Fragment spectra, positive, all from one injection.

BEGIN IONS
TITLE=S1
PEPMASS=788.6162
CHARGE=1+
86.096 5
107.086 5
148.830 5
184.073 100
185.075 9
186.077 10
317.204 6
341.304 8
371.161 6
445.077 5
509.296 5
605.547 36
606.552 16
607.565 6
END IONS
PC 36:1, C44H86NO8P, [M+H]+; phosphatidylcholine by its class-specific fragments. Elutes at 7.0 min.
Peak formulas, by exact mass: m/z 607.565 C39H75O4+ (loss of C5H12NO4P); m/z 371.161 C18H28O6P+; m/z 341.304 C21H41O3+; m/z 107.086 C8H11+; m/z 86.096 C5H12N+

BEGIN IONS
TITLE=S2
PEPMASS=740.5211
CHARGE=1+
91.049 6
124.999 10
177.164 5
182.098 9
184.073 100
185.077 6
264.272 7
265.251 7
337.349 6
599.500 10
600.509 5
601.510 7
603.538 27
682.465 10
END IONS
The ion is C41H75NO8P+. Class: Glycerophospholipids. Estimated probability 0.98. Elutes at 8.9 min.
Peak formulas, by exact mass: m/z 603.538 C39H71O4+ (loss of C2H4NO4P); m/z 177.164 C13H21+; m/z 124.999 C2H6O4P+

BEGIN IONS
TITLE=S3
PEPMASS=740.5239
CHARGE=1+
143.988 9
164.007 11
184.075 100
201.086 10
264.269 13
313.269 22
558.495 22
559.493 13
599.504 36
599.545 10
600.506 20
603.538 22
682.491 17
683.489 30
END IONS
The ion is C41H75NO8P+. Class: Glycerophospholipids. Estimated probability 0.95. Elutes at 8.3 min.
Peak formulas, by exact mass: m/z 683.489 C38H70NO7P+•; m/z 603.538 C39H71O4+ (loss of C2H4NO4P); m/z 599.504 C39H67O4+ (loss of C2H8NO4P); m/z 264.269 C18H34N+

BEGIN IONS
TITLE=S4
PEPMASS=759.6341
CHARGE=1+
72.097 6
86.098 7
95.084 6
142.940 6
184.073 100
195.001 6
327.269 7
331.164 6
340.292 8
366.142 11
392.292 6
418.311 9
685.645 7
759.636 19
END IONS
Lipid: SM 38:1;O2 (C43H87N2O6P, [M+H]+). Elutes at 7.4 min.
Peak formulas, by exact mass: m/z 759.636 C43H88N2O6P+ (precursor); m/z 418.311 C22H45NO4P+; m/z 392.292 C20H43NO4P+; m/z 327.269 C23H35O+

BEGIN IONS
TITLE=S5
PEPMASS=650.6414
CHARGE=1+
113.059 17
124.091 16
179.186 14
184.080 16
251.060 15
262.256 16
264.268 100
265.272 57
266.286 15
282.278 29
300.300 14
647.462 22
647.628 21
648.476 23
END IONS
Fragments are those of a ceramide. Mass fits Cer 18:1;O2/24:0, C42H83NO3, as [M+H]+. Elutes at 9.9 min.
Peak formulas, by exact mass: m/z 266.286 C18H36N+; m/z 264.268 C18H34N+

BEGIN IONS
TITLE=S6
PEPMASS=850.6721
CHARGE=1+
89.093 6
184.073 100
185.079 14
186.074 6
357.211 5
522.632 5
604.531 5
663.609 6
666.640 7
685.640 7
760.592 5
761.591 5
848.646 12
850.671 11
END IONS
[M+H]+ of PC O-42:5, C50H92NO7P (rule-based lipid annotation). Elutes at 9.9 min.
Peak formulas, by exact mass: m/z 850.671 C50H93NO7P+ (precursor); m/z 666.640 C42H84NO4+ (loss of C8H9O3P); m/z 604.531 C38H70NO4+

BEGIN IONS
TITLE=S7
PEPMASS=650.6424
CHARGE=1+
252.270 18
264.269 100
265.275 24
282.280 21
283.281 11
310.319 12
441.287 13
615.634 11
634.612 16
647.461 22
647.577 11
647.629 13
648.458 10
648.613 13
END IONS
Cer 18:1;O2/24:0, C42H83NO3, [M+H]+; ceramide by its class-specific fragments. Elutes at 10.4 min.
Peak formulas, by exact mass: m/z 634.612 C41H80NO3+ (loss of CH4); m/z 282.280 C18H36NO+; m/z 264.269 C18H34N+; m/z 252.270 C17H34N+

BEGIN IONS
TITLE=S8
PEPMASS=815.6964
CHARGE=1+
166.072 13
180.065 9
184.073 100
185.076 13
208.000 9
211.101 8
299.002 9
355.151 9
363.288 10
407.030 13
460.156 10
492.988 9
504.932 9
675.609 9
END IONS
[M+H]+ of SM 42:1;O2, C47H95N2O6P (rule-based lipid annotation). Elutes at 6.3 min.
Peak formulas, by exact mass: m/z 675.609 C40H84O5P+ (loss of C7H12N2O); m/z 363.288 C23H39O3+; m/z 180.065 C9H10NO3+

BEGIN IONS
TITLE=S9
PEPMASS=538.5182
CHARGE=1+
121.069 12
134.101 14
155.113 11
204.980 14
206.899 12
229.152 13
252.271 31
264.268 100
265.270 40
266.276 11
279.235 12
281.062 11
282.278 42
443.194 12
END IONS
[M+H]+ of Cer 18:1;O2/16:0, C34H67NO3 (rule-based lipid annotation). Elutes at 7.6 min.
Peak formulas, by exact mass: m/z 264.268 C18H34N+

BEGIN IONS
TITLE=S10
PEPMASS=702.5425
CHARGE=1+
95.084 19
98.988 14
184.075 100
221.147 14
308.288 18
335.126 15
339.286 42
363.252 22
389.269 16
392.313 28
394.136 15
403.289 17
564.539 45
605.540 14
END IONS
Precursor ion composition C39H77NO7P+; no structure assigned. Elutes at 8.0 min.
Peak formulas, by exact mass: m/z 605.540 C38H71NO4+•; m/z 335.126 C14H24O7P+

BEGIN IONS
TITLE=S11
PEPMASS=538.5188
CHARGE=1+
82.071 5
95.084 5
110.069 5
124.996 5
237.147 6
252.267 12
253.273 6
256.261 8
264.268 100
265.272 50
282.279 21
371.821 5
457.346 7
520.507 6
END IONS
Head-group and chain ions give ceramide: Cer 18:1;O2/16:0, C34H67NO3, [M+H]+. Elutes at 8.1 min.
Peak formulas, by exact mass: m/z 282.279 C18H36NO+; m/z 264.268 C18H34N+

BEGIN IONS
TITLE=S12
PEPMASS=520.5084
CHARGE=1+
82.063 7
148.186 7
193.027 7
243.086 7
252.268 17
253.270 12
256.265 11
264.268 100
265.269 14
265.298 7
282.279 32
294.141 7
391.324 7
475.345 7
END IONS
Head-group and chain ions give ceramide: Cer 18:1;O2/16:0, C34H67NO3, [M+H-H2O]+. Elutes at 8.8 min.
Peak formulas, by exact mass: m/z 282.279 C18H36NO+; m/z 264.268 C18H34N+; m/z 256.265 C16H34NO+; m/z 252.268 C17H34N+

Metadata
Sample origin: Homo sapiens sputum microbiota with fermented food microbes
Mass spectrometer: maXis
Study design: Co-cultures of cystic fibrosis sputum samples with fermented food samples were grown in the WinCF system. Designs include fermented foods alone, sputum alone, sputum with food, and fermented foods at varying pH.
Treatment: co-culture with fermented food FF12
Material: cystic fibrosis sputum
Data set: CF Sputum vs. Food
Keywords: sputum
